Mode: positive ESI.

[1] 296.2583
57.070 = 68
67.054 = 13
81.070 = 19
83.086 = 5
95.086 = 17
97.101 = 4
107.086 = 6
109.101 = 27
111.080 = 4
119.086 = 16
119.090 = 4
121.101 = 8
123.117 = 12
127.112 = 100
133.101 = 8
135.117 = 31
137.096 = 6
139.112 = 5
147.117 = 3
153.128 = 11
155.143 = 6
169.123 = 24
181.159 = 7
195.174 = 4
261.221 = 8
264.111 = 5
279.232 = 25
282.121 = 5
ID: Composition C18H34NO2+; not identified further. Retention time: 19.3 min.
Fragment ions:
57.070 = C4H9+
67.054 = C5H7+
81.070 = C6H9+
83.086 = C6H11+
95.086 = C7H11+
107.086 = C8H11+
109.101 = C8H13+
119.086 = C9H11+
121.101 = C9H13+
123.117 = C9H15+
127.112 = C8H15O+
133.101 = C10H13+
135.117 = C10H15+
137.096 = C9H13O+
139.112 = C9H15O+
153.128 = C10H17O+
155.143 = C10H19O+
169.123 = C10H17O2+
181.159 = C12H21O+
261.221 = C18H29O+
279.232 = C18H31O2+

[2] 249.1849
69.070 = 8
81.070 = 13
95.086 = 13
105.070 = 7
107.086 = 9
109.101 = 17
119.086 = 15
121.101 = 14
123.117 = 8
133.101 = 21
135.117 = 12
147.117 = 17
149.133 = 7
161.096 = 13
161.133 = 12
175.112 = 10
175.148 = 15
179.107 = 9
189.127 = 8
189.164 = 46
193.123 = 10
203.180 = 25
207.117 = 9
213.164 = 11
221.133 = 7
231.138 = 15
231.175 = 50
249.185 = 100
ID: Composition C16H25O2+; not identified further. Retention time: 19.3 min.
Fragment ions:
69.070 = C5H9+
81.070 = C6H9+
95.086 = C7H11+
105.070 = C8H9+
107.086 = C8H11+
109.101 = C8H13+
119.086 = C9H11+
121.101 = C9H13+
123.117 = C9H15+
133.101 = C10H13+
135.117 = C10H15+
147.117 = C11H15+
149.133 = C11H17+
161.096 = C11H13O+
161.133 = C12H17+
175.112 = C12H15O+
175.148 = C13H19+
179.107 = C11H15O2+
189.127 = C13H17O+
189.164 = C14H21+
193.123 = C12H17O2+
203.180 = C15H23+
213.164 = C16H21+
231.175 = C16H23O+
249.185 = C16H25O2+ (precursor)

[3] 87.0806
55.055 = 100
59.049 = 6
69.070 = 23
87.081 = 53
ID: Likely formula C5H10O ([M+H]+, ion C5H11O+). Retention time: 19.4 min.
Chance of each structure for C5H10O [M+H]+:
Pentanal, CCCCC=O, p=0.06
2-Pentanone, CCCC(C)=O, p=0.05
Isovaleraldehyde, CC(C)CC=O, p=0.05
something else, p=0.84
Fragment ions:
55.055 = C4H7+
59.049 = C3H7O+
69.070 = C5H9+
87.081 = C5H11O+ (precursor)

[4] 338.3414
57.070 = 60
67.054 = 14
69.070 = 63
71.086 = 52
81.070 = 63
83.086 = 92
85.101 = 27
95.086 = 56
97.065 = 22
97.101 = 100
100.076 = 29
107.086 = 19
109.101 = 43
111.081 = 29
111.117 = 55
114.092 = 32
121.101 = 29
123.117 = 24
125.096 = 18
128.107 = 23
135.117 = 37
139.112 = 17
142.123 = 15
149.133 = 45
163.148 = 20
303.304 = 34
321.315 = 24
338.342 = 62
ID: C22H43NO, seen as [M+H]+: FA 22:1 amide. Retention time: 19.5 min.
Fragment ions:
57.070 = C4H9+
67.054 = C5H7+
69.070 = C5H9+
71.086 = C5H11+
81.070 = C6H9+
83.086 = C6H11+
85.101 = C6H13+
95.086 = C7H11+
97.065 = C6H9O+
97.101 = C7H13+
100.076 = C5H10NO+
107.086 = C8H11+
109.101 = C8H13+
111.081 = C7H11O+
111.117 = C8H15+
114.092 = C6H12NO+
121.101 = C9H13+
123.117 = C9H15+
125.096 = C8H13O+
128.107 = C7H14NO+
135.117 = C10H15+
139.112 = C9H15O+
142.123 = C8H16NO+
149.133 = C11H17+
163.148 = C12H19+
303.304 = C22H39+
321.315 = C22H41O+
338.342 = C22H44NO+ (precursor)

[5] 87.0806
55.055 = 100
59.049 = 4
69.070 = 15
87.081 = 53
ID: Likely formula C5H10O ([M+H]+, ion C5H11O+). Class: Organooxygen compounds. Retention time: 19.6 min.
Chance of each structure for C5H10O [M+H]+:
Pentanal, CCCCC=O, p=0.06
2-Pentanone, CCCC(C)=O, p=0.05
Isovaleraldehyde, CC(C)CC=O, p=0.05
something else, p=0.84
Fragment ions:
55.055 = C4H7+
59.049 = C3H7O+
69.070 = C5H9+
87.081 = C5H11O+ (precursor)

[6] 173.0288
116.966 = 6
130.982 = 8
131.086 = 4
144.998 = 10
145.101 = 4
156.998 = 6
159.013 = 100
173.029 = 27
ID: No confident match or formula. Retention time: 19.7 min.

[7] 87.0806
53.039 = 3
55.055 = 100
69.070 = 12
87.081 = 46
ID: Likely formula C5H10O ([M+H]+, ion C5H11O+). Retention time: 19.8 min.
Chance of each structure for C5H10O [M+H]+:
Pentanal, CCCCC=O, p=0.06
2-Pentanone, CCCC(C)=O, p=0.05
Isovaleraldehyde, CC(C)CC=O, p=0.05
something else, p=0.84
Fragment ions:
55.055 = C4H7+
69.070 = C5H9+
87.081 = C5H11O+ (precursor)

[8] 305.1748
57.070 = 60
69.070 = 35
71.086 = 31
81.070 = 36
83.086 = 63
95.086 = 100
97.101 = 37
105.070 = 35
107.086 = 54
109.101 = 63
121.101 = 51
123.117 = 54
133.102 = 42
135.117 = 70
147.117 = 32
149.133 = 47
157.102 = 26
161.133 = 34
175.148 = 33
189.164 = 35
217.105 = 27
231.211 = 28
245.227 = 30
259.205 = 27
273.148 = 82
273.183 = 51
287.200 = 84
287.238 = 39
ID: Composition C18H25O4+; not identified further. Retention time: 19.8 min.
Fragment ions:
57.070 = C4H9+
69.070 = C5H9+
71.086 = C5H11+
81.070 = C6H9+
83.086 = C6H11+
95.086 = C7H11+
97.101 = C7H13+
105.070 = C8H9+
107.086 = C8H11+
109.101 = C8H13+
121.101 = C9H13+
123.117 = C9H15+
133.102 = C10H13+
135.117 = C10H15+
147.117 = C11H15+
149.133 = C11H17+
157.102 = C12H13+
161.133 = C12H17+
175.148 = C13H19+
189.164 = C14H21+
273.148 = C17H21O3+

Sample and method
Instrument: Q Exactive HF
Extract: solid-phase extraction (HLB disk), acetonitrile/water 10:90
Setting: river, Luxembourg monitoring
Material: river surface water
Method: LC-HRMS Q Exactive HF, positive mode
Project: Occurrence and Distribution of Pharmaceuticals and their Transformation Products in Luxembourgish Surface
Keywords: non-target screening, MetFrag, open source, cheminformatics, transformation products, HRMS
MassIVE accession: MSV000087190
